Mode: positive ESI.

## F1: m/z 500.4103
strong (>30%): 133.1013 [C10H13+] 147.1170 [C11H15+] 189.1641 [C14H21+] 201.1639 [C15H21+] 203.1797 [C15H23+] 207.1745 [C14H23O+] 247.1696 [C16H23O2+] 437.3421 [C30H45O2+]
medium (5-30%): 95.0862 [C7H11+] 119.0858 [C9H11+] 161.1325 [C12H17+] 163.1492 [C12H19+] 221.1916 [C15H25O+] 455.3517 [C30H47O3+]
Interpretation: The ion is C32H54NO3+. It comes off at 7.9 min.

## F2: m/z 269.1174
strong (>30%): 269.1172 [C17H17O3+ precursor]
medium (5-30%): 91.0548 [C7H7+] 105.0700 [C8H9+] 115.0546 [C9H7+] 153.0549 [C8H9O3+] 167.0711 [C9H11O3+] 209.0964 [C15H13O+] 237.0908 [C16H13O2+] 241.1226 [C16H17O2+]
weak (<5%): 117.0700 [C9H9+] 129.0703 [C10H9+] 191.0710 [C11H11O3+] 194.0720 254.0935 [C16H14O3+•]
Interpretation: The ion is C17H17O3+. It comes off at 6.1 min.

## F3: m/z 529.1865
strong (>30%): 167.0340 [C8H7O4+] 255.0653 [C15H11O4+] 359.1278 [C23H19O4+]
medium (5-30%): 131.0493 [C9H7O+] 139.0391 [C7H7O3+] 153.0548 [C8H9O3+] 171.0654 [C8H11O4+] 227.0703 [C14H11O3+] 271.0965 [C16H15O4+] 273.0748 375.0858 393.0965 [C22H17O7+] 425.1233 [C23H21O8+] 479.1490 [C30H23O6+]
Interpretation: C31H29O8+; most likely C31H28O8 as [M+H]+. No structure assigned. It comes off at 5.6 min.

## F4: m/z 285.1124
strong (>30%): 181.0497 [C9H9O4+] 285.1121 [C17H17O4+ precursor]
medium (5-30%): 131.0494 [C9H7O+]
weak (<5%): 80.9484 233.8994 267.1953
Interpretation: C17H17O4+; most likely C17H16O4 as [M+H]+. No structure assigned. Likely class: Flavonoids. It comes off at 5.0 min.

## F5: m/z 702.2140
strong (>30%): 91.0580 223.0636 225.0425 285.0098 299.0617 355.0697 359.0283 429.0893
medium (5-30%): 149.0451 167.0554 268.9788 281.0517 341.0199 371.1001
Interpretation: Unassigned. It comes off at 10.7 min.

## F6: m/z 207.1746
strong (>30%): 115.9645 133.1014 [C10H13+] 135.1171 [C10H15+] 165.1137 189.1640 [C14H21+] 207.1745 [C14H23O+ precursor]
medium (5-30%): 93.0706 [C7H9+] 95.0861 [C7H11+] 107.0860 [C8H11+] 119.0857 [C9H11+] 124.0874 147.1169 [C11H15+] 151.1122 [C10H15O+] 163.1487 [C12H19+]
Interpretation: The ion is C14H23O+. It comes off at 7.9 min.

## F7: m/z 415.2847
strong (>30%): 205.0860 [C12H13O3+] 223.0966 [C12H15O4+]
medium (5-30%): 119.0859 [C9H11+] 279.1592 [C16H23O4+]
weak (<5%): 261.1487
Interpretation: Best ion formula, uncertain: C26H39O4+. It comes off at 8.5 min.
Chance of each structure for C26H38O4 [M+H]+: C=C(C)CCC(Cc1c(O)cc(O)c(C(=O)C(C)CC)c1O)C(C)=CCC=C(C)C, p=10%; C=C1C(Cc2c(O)cc(O)c(C(=O)C(C)CC)c2O)CCC(C)(C)C1CC=C(C)C, p=3%; something else, p=87%

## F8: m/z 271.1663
strong (>30%): 271.1667 [C14H19N6+ precursor]
medium (5-30%): 124.0872 [C6H10N3+] 148.0871 [C8H10N3+] 172.0871 [C10H10N3+] 189.1136 [C10H13N4+] 213.1136 [C12H13N4+] 230.1403 [C12H16N5+] 254.1402 [C14H16N5+]
weak (<5%): 84.9603 107.0608 [C6H7N2+] 123.0921 [C7H11N2+] 191.9137 219.9092 247.9031
Interpretation: The ion is C14H19N6+. Another ion of the same compound would help confirm this. It comes off at 14.1 min.

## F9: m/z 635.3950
strong (>30%): 147.0441 [C9H7O2+]
medium (5-30%): 107.0859 [C8H11+] 119.0855 [C9H11+] 159.1168 [C12H15+] 161.1326 [C12H17+] 177.1644 [C13H21+] 187.1482 [C14H19+] 189.1637 [C14H21+] 201.1637 [C15H21+] 203.1797 [C15H23+] 215.1784 219.1745 [C15H23O+] 407.3311 [C29H43O+] 453.3372 [C30H45O3+]
Interpretation: C39H55O7+; most likely C39H54O7 as [M+H]+. No structure assigned. It comes off at 6.2 min.

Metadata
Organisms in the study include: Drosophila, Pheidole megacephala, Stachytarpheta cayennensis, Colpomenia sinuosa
Acquired on: Q Exactive
Preparation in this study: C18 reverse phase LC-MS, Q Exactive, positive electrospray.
Extract: methanol-water (7:3)
Latitude and longitude as deposited: 21.62 N, 158.01 W
Method: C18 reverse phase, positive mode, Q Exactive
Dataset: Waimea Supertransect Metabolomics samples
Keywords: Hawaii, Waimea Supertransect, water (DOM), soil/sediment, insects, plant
